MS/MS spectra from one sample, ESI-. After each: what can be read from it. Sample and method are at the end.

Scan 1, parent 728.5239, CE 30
MAJOR [50-100%]: 253.217 [C16H29O2-] / 267.233 [C17H31O2-] / 279.233 [C18H31O2-] | MODERATE [10-50%]: 239.202 [C15H27O2-] / 241.218 [C15H29O2-] / 281.248 [C18H33O2-] / 728.525 [C40H75NO8P- precursor] | MINOR [0-10%]: 168.044 [C4H11NO4P-] / 224.070 [C7H15NO5P-] / 280.237
ID: C40H75NO8P-; most likely C40H76NO8P as [M-H]-. No structure assigned. RT = 10.1 min

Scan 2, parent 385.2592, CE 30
MAJOR [50-100%]: 59.014 [C2H3O2-] | MODERATE [10-50%]: 57.034 [C3H5O-] / 58.007
ID: The ion is C21H37O6-. RT = 10.1 min

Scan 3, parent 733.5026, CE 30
MAJOR [50-100%]: 267.233 [C17H31O2-] | MODERATE [10-50%]: 152.996 [C3H6O5P-] / 255.233 [C16H31O2-] / 733.504 [C39H74O10P- precursor] | MINOR [0-10%]: 87.009 [C3H3O3-] / 135.008 / 268.238 / 533.974 / 697.041 / 728.896
ID: PG 16:0_17:1, C39H75O10P, [M-H]-; phosphatidylglycerol (or its isomer BMP) by its class-specific fragments. Double-bond positions are not determined. RT = 10.1 min

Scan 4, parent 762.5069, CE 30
MAJOR [50-100%]: 281.249 [C18H33O2-] / 301.217 [C20H29O2-] | MODERATE [10-50%]: 257.227 [C19H29-] / 478.294 [C23H45NO7P-] / 762.508 [C43H73NO8P- precursor] | MINOR [0-10%]: 140.012 [C2H7NO4P-] / 196.038 [C5H11NO5P-] / 203.181 / 282.252 / 302.221
ID: phosphatidylethanolamine; PE 18:1_20:5; C43H74NO8P; [M-H]-. RT = 10.1 min

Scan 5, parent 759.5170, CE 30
MAJOR [50-100%]: 267.233 [C17H31O2-] / 281.248 [C18H33O2-] | MODERATE [10-50%]: 152.997 [C3H6O5P-] / 759.518 [C41H76O10P- precursor] | MINOR [0-10%]: 160.091 / 173.046 [C7H9O5-] / 268.237 / 282.253 / 417.242 / 638.930
ID: Head-group and chain ions give phosphatidylglycerol (or its isomer BMP): PG 17:1_18:1, C41H77O10P, [M-H]-. Double-bond positions are not determined. RT = 10.1 min

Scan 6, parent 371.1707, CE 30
MAJOR [50-100%]: 59.014 [C2H3O2-] | MODERATE [10-50%]: 87.009 [C3H3O3-] / 353.262 / 355.111 / 358.080
ID: The ion is C18H27O8-. RT = 10.1 min

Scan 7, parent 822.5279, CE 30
MAJOR [50-100%]: 283.264 [C18H35O2-] / 301.217 [C20H29O2-] | MODERATE [10-50%]: 257.227 [C19H29-] / 822.526 [C45H77NO10P- precursor] | MINOR [0-10%]: 198.017 [C4H9NO6P-] / 203.181 [C15H23-] / 254.044 [C7H13NO7P-] / 301.173 / 302.223 / 538.316 [C25H49NO9P-]
ID: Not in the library, but it fragments like PE 38:5 offset by +58.0055 = +C2H2O2. Formula C45H78NO10P, [M-H]-. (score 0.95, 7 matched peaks). RT = 10.2 min

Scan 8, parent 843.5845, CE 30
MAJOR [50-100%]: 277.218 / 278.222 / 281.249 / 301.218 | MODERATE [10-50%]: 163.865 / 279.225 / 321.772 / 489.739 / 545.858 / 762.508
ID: No annotation. RT = 10.2 min

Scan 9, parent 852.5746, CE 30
MAJOR [50-100%]: 269.249 [C17H33O2-] / 301.217 [C20H29O2-] / 303.233 [C20H31O2-] / 778.540 [C44H77NO8P-] | MODERATE [10-50%]: 257.227 [C19H29-] / 267.233 [C17H31O2-] / 275.202 [C18H27O2-] / 494.325 [C24H49NO7P-] | MINOR [0-10%]: 168.043 [C4H11NO4P-] / 492.310 [C24H47NO7P-]
ID: phosphatidylcholine; PC 37:5; C45H80NO8P; [M+CH3COO]-. RT = 10.3 min

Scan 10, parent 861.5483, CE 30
MAJOR [50-100%]: 281.249 [C18H33O2-] / 861.550 [C45H82O13P- precursor] | MODERATE [10-50%]: 152.996 [C3H6O5P-] / 241.012 [C6H10O8P-] / 417.240 / 579.294 [C27H48O11P-] | MINOR [0-10%]: 223.003 / 259.023 [C6H12O9P-] / 282.252 / 297.038 [C9H14O9P-]
ID: Level 3: PI 18:1_18:1 | C45H83O13P | [M-H]-. RT = 10.3 min

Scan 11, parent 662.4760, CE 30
MAJOR [50-100%]: 241.217 [C15H29O2-] | MINOR [0-10%]: 241.185 / 241.249 / 242.221 / 438.261 / 662.484 [C35H69NO8P- precursor]
ID: phosphatidylethanolamine; PE 15:0_15:0; C35H70NO8P; [M-H]-. RT = 10.3 min

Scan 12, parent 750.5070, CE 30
MAJOR [50-100%]: 267.233 [C17H31O2-] / 303.233 [C20H31O2-] | MINOR [0-10%]: 140.012 [C2H7NO4P-] / 196.039 / 259.244 / 268.238 / 304.236 / 464.280 / 750.507 [C42H73NO8P- precursor]
ID: [M-H]- of PE 17:1_20:4, C42H74NO8P (rule-based lipid annotation). RT = 10.4 min

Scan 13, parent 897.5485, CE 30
MAJOR [50-100%]: 897.551 [C48H82O13P- precursor] | MODERATE [10-50%]: 223.002 [C6H8O7P-] / 241.011 / 297.280 [C19H37O2-] / 301.216 / 433.276 [C29H37O3-] / 595.326 [C28H52O11P-] | MINOR [0-10%]: 152.995 [C3H6O5P-] / 833.780 / 841.231
ID: [M-H]- of PI 19:0_20:5, C48H83O13P (rule-based lipid annotation). RT = 10.4 min

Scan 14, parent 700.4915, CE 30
MAJOR [50-100%]: 279.233 [C18H31O2-] | MODERATE [10-50%]: 241.217 [C15H29O2-] | MINOR [0-10%]: 140.012 / 196.038 / 280.236 / 438.262 [C20H41NO7P-] / 700.493 [C38H71NO8P- precursor]
ID: phosphatidylethanolamine; PE 15:0_18:2; C38H72NO8P; [M-H]-. Double-bond positions are not determined. RT = 10.4 min

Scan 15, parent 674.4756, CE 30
MAJOR [50-100%]: 267.233 [C17H31O2-] | MODERATE [10-50%]: 227.201 [C14H27O2-] | MINOR [0-10%]: 140.012 [C2H7NO4P-] / 239.203 / 267.195 / 267.270 / 268.238 / 424.248 / 674.477 [C36H69NO8P- precursor]
ID: Head-group and chain ions give phosphatidylethanolamine: PE 14:0_17:1, C36H70NO8P, [M-H]-. RT = 10.4 min

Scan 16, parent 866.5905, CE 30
MAJOR [50-100%]: 303.233 [C20H31O2-] | MODERATE [10-50%]: 281.248 [C18H33O2-] / 792.554 [C45H79NO8P-] | MINOR [0-10%]: 168.043 / 224.069 / 282.252 / 304.236 / 506.325 [C25H49NO7P-] / 793.558
ID: Lipid: PC 18:1_20:4 (C46H82NO8P, [M+CH3COO]-). RT = 10.5 min

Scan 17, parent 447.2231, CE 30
MAJOR [50-100%]: 59.014 [C2H3O2-] | MODERATE [10-50%]: 60.958 / 63.897 / 87.009 [C3H3O3-] / 97.066 [C6H9O-] / 101.129 / 397.880
ID: The ion is C21H35O10-. RT = 10.5 min

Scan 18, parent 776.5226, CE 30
MAJOR [50-100%]: 301.217 [C20H29O2-] | MODERATE [10-50%]: 257.228 [C19H29-] / 267.234 / 492.311 / 776.526 [C44H75NO8P- precursor] | MINOR [0-10%]: 168.008 / 258.104 / 403.264 [C28H35O2-] / 458.008 / 474.299 [C24H45NO6P-]
ID: C44H75NO8P-; most likely C44H76NO8P as [M-H]-. No structure assigned. Likely class: Glycerophospholipids. RT = 10.6 min

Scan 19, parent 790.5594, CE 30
MAJOR [50-100%]: 241.217 [C15H29O2-] / 267.233 [C17H31O2-] | MODERATE [10-50%]: 227.202 [C14H27O2-] / 281.249 [C18H33O2-] / 716.523 [C39H75NO8P-] | MINOR [0-10%]: 168.043 [C4H11NO4P-] / 242.221 / 268.236 / 466.294 [C22H45NO7P-] / 717.527
ID: Head-group and chain ions give phosphatidylcholine: PC 15:0_17:1, C40H78NO8P, [M+CH3COO]-. RT = 10.6 min

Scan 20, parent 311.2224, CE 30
MAJOR [50-100%]: 223.207 [C15H27O-] / 311.223 [C18H31O4- precursor] | MODERATE [10-50%]: 94.882 / 125.094 / 267.197 [C16H27O3-]
ID: The ion is C18H31O4-. RT = 10.8 min

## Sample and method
Acquired on: Thermo Orbitrap ID-X Tribrid
Run type: pooled QC
Method: negative mode lipidomics, C18
Sample: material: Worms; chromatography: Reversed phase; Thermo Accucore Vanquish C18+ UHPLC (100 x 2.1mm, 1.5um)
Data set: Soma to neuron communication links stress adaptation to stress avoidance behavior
